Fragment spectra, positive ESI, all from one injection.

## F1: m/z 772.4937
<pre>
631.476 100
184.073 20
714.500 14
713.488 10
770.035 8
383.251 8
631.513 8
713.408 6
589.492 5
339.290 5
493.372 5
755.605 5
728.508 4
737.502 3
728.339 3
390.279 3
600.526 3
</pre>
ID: Level 4: C44H71NO8P+. tR 5.2 min.
Peaks:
  184.073 = C5H15NO4P+
  339.290 = C21H39O3+
  713.488 = C43H70O6P+
  714.500 = C43H71O6P+•

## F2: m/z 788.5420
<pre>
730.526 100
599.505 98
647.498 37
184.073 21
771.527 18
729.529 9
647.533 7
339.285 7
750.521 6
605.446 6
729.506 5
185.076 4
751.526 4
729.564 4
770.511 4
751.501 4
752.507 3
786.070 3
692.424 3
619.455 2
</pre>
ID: The ion is best explained as C42H79NO10P+. tR 5.2 min.
Peaks:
  184.073 = C5H15NO4P+
  599.505 = C39H67O4+
  647.498 = C36H72O7P+
  729.506 = C40H74O9P+

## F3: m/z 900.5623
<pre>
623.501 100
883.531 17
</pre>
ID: phosphatidylinositol; PI 38:6; C47H79O13P; [M+NH4]+. tR 5.2 min.
Peaks:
  883.531 = C47H80O13P+

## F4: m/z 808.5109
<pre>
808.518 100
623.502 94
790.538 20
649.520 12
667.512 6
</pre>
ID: [M+H]+ of PS 38:6, C44H74NO10P (rule-based lipid annotation). Sum composition; the individual chains are not resolved. tR 5.2 min.

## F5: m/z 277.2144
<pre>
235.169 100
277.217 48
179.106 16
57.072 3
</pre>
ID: C18H29O2+; most likely C18H28O2 as [M+H]+. No structure assigned. Confidence 0.97. tR 5.3 min.
Peaks:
  179.106 = C11H15O2+
  235.169 = C15H23O2+
  277.217 = C18H29O2+ precursor

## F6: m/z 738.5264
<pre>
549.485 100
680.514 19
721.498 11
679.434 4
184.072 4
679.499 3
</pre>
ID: Lipid: PG 32:1 (C38H73O10P, [M+NH4]+). Sum composition; the individual chains are not resolved. tR 5.3 min.
Peaks:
  549.485 = C35H65O4+
  721.498 = C38H74O10P+

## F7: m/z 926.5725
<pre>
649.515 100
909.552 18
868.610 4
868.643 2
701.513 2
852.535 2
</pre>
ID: Level 3: PI 40:7 | C49H81O13P | [M+NH4]+. tR 5.3 min.
Peaks:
  909.552 = C49H82O13P+

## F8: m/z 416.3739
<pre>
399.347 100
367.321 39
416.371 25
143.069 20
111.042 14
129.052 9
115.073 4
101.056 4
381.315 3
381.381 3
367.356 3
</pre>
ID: C24H50NO4+; most likely C24H46O4 as [M+NH4]+. No structure assigned. Likely class: Fatty Acyls. Confidence 0.92. tR 5.4 min.
Structure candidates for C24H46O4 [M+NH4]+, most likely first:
  6-O-heptadecyl 1-O-methyl hexanedioate, CCCCCCCCCCCCCCCCCOC(=O)CCCCC(=O)OC (38%)
  6-octadecoxy-6-oxohexanoic acid, CCCCCCCCCCCCCCCCCCOC(=O)CCCCC(=O)O (3%)
  not listed (59%)
Peaks:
  367.321 = C23H43O3+
  399.347 = C24H47O4+
  416.371 = C24H50NO4+ precursor

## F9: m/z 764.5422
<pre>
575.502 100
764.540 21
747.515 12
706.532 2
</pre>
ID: C40H79NO10P+; most likely C40H75O10P as [M+NH4]+. No structure assigned. Confidence 0.94. tR 5.4 min.
Peaks:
  575.502 = C37H67O4+
  747.515 = C40H76O10P+
  764.540 = C40H79NO10P+ precursor

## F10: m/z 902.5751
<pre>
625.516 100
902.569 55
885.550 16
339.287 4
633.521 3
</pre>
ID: Fragments are those of a phosphatidylinositol. Mass fits PI 38:5, C47H81O13P, as [M+NH4]+. Only the total of carbons and double bonds is known. tR 5.4 min.
Peaks:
  885.550 = C47H82O13P+
  902.569 = C47H85NO13P+ precursor

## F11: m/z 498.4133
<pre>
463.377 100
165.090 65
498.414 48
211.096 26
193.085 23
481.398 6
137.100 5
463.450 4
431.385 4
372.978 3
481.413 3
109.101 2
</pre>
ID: C29H56NO5+; most likely C29H52O5 as [M+NH4]+. No structure assigned. Confidence 0.98. tR 5.4 min.
Peaks:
  165.090 = C10H13O2+
  193.085 = C11H13O3+
  211.096 = C11H15O4+
  463.377 = C29H51O4+
  498.414 = C29H56NO5+ precursor

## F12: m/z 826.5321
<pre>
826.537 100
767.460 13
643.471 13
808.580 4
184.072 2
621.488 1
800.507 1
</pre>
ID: C46H78NNaO8P+; most likely C46H78NO8P as [M+Na]+. No structure assigned. Confidence 0.99. tR 5.5 min.
Peaks:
  767.460 = C43H69NaO8P+
  826.537 = C46H78NNaO8P+ precursor

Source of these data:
Organism: Mus musculus
Material: tibialis anterior skeletal muscle
Method: positive mode
Genotype: wild type
Dataset: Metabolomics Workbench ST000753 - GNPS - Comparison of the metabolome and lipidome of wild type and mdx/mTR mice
